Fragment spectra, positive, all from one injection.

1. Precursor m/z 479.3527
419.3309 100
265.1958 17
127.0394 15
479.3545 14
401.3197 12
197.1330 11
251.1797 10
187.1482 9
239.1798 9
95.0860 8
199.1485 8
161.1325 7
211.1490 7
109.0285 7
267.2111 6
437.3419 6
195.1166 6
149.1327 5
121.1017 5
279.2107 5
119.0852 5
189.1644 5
Ion formula C32H47O3+; adduct and structure open. Estimated probability 0.99. Elutes at 362 s.

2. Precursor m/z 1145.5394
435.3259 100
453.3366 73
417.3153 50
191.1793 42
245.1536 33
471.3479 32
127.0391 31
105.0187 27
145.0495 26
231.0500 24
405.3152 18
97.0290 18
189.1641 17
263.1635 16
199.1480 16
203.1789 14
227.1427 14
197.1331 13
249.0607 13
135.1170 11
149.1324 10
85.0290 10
Ion formula C55H85O25+; adduct and structure open. Likely class: Prenol lipids. Estimated probability 0.97. Elutes at 364 s.

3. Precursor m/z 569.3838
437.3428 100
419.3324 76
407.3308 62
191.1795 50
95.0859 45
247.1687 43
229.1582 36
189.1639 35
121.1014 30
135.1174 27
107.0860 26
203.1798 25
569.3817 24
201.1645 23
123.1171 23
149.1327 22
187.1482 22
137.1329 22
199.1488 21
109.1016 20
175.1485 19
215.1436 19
Ion formula C35H53O6+; adduct and structure open. Estimated probability 0.99. Elutes at 370 s.

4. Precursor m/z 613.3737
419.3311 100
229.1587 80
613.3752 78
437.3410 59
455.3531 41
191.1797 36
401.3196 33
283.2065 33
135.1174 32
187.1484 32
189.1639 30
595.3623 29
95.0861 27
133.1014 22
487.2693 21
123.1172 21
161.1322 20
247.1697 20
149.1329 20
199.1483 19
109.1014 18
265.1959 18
Ion formula C36H53O8+; adduct and structure open. Estimated probability 0.93. Elutes at 370 s.

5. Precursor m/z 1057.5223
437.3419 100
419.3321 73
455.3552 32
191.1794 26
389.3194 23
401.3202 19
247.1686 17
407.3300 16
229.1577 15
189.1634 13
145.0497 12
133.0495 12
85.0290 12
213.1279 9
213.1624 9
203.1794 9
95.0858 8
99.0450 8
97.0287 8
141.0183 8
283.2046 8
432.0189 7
Ion formula C52H81O22+; adduct and structure open. Estimated probability 0.99. Elutes at 371 s.

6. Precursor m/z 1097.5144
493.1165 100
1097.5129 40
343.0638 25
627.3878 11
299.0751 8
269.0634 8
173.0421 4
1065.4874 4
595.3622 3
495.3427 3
C52H82NaO23+; most likely C52H82O23 as [M+Na]+. No structure assigned. Likely class: Prenol lipids. Estimated probability 0.96. Elutes at 372 s.

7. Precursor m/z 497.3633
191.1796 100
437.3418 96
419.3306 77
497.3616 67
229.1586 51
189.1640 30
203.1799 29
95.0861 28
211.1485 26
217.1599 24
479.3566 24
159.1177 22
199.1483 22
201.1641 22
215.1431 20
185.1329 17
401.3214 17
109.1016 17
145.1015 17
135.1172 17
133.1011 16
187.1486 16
Ion formula C32H49O4+; adduct and structure open. Likely class: Prenol lipids. Estimated probability 1.00. Elutes at 373 s.

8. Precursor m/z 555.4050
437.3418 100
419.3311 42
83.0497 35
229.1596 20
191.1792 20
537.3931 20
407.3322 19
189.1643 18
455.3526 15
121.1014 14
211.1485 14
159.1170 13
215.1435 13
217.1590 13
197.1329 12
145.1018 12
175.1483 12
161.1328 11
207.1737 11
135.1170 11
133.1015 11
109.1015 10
Ion formula C35H55O5+; adduct and structure open. Likely class: Prenol lipids. Estimated probability 1.00. Elutes at 374 s.

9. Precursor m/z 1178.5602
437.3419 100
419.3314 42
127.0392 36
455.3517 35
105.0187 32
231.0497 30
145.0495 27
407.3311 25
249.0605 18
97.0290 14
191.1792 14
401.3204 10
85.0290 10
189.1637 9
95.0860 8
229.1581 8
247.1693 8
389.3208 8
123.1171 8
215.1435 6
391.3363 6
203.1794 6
C55H88NO26+; most likely C55H84O26 as [M+NH4]+. No structure assigned. Estimated probability 0.93. Elutes at 379 s.

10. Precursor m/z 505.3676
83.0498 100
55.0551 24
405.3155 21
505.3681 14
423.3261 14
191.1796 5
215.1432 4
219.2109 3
Ion formula C34H49O3+; adduct and structure open. This ion alone may not settle the call. Estimated probability 0.91. Elutes at 381 s.

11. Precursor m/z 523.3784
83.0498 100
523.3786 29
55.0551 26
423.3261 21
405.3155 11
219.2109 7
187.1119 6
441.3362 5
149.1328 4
Ion formula C34H51O4+; adduct and structure open. Estimated probability 0.94. Elutes at 382 s.

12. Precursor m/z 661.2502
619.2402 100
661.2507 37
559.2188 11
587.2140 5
Formula only (level 4): C33H40O14, [M+H]+. Elutes at 382 s.

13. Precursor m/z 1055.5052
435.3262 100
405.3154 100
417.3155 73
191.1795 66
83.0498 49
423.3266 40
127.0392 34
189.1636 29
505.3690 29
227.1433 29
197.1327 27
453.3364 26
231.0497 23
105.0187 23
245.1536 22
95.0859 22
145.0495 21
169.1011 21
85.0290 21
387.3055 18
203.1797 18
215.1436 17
Ion formula C52H79O22+; adduct and structure open. Estimated probability 0.97. Elutes at 382 s.

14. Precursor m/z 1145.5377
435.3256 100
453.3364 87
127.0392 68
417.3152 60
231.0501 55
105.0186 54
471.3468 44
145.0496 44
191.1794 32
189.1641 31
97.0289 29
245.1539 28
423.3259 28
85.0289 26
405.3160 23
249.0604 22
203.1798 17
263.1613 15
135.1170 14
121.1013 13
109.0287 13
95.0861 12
Ion formula C55H85O25+; adduct and structure open. Likely class: Prenol lipids. Estimated probability 0.97. Elutes at 390 s.

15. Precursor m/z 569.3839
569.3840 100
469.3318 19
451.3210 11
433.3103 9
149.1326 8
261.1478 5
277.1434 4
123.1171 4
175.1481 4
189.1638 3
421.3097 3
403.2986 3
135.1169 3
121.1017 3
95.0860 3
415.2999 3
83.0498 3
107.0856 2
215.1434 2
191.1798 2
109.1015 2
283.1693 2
Ion formula C35H53O6+; adduct and structure open. Estimated probability 0.98. Elutes at 391 s.

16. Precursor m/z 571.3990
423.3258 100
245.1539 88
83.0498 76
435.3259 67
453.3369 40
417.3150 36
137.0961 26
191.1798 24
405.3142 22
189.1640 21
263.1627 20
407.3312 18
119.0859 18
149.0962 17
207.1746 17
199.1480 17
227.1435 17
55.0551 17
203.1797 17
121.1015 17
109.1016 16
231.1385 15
C35H55O6+; most likely C35H54O6 as [M+H]+. No structure assigned. Likely class: Prenol lipids. Estimated probability 0.90. Elutes at 393 s.

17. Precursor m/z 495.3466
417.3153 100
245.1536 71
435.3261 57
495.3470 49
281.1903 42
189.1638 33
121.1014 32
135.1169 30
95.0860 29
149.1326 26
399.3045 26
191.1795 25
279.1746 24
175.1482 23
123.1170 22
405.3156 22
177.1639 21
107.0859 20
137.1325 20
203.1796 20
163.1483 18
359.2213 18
Ion formula C32H47O4+; adduct and structure open. Estimated probability 1.00. Elutes at 394 s.

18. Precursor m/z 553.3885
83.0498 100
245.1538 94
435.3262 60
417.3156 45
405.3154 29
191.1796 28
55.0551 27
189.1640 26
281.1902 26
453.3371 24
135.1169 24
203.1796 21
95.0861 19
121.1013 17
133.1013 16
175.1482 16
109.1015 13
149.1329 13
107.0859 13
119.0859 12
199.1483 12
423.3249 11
Ion formula C35H53O5+; adduct and structure open. Likely class: Prenol lipids. Estimated probability 1.00. Elutes at 396 s.

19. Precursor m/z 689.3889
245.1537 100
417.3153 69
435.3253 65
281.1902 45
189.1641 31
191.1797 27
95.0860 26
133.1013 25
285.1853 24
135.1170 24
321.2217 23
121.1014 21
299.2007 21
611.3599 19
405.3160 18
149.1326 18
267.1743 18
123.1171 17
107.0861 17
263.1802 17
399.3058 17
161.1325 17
Ion formula C38H57O11+; adduct and structure open. Estimated probability 0.91. Elutes at 400 s.

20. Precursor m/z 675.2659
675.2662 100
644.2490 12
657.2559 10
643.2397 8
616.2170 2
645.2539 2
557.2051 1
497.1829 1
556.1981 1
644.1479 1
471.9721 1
Level 4: C34H42O14 | [M+H]+. Elutes at 401 s.

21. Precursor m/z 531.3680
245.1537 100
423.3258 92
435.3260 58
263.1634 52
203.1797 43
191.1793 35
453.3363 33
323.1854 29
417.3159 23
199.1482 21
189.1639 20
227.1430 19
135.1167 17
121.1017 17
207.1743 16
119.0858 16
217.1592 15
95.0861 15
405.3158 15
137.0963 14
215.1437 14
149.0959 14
Ion formula C32H51O6+; adduct and structure open. Likely class: Prenol lipids. Estimated probability 1.00. Elutes at 402 s.

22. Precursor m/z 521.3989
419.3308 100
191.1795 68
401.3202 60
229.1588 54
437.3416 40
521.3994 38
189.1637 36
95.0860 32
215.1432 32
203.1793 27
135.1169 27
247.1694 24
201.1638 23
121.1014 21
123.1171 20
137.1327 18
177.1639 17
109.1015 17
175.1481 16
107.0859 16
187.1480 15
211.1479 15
C35H53O3+; most likely C35H56O5 as [M+H-2H2O]+. No structure assigned. Likely class: Prenol lipids. Estimated probability 0.93. Elutes at 405 s.
Structure candidates for C35H56O5 [M+H-2H2O]+, most likely first: CCC(C)C(=O)OC1CC(C)(C)CC2C3=CCC4C5(C)CCC(O)C(C)(C)C5CCC4(C)C3(C)CC(O)C12C=O (31%) | other (69%)

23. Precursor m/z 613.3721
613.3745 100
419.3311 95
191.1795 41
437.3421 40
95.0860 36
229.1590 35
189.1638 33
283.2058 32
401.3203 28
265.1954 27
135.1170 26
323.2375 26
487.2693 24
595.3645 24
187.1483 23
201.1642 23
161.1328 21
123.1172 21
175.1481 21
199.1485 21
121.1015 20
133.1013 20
Ion formula C36H53O8+; adduct and structure open. Estimated probability 0.93. Elutes at 408 s.

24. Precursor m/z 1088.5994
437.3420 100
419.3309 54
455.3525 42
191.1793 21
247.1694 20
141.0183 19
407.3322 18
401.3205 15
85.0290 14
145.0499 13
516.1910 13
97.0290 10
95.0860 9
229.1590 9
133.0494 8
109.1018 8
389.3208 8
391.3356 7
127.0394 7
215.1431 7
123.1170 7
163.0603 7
C54H90NO21+; most likely C54H86O21 as [M+NH4]+. No structure assigned. Likely class: Prenol lipids. Estimated probability 0.96. Elutes at 414 s.

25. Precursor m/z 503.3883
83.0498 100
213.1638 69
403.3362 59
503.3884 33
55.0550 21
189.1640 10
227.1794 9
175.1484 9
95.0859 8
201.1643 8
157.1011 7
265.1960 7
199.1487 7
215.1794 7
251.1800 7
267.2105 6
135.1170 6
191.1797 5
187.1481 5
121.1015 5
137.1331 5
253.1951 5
Ion formula C35H51O2+; adduct and structure open. This ion alone may not settle the call. Estimated probability 0.91. Elutes at 417 s.

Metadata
Sample origin: Eryngium yuccifolium
Acquired on: Orbitrap Fusion
Study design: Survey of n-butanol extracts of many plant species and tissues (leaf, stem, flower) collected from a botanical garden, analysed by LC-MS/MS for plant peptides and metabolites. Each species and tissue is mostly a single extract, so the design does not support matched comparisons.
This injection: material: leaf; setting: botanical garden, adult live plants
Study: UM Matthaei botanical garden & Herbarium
Tags: Plant peptides
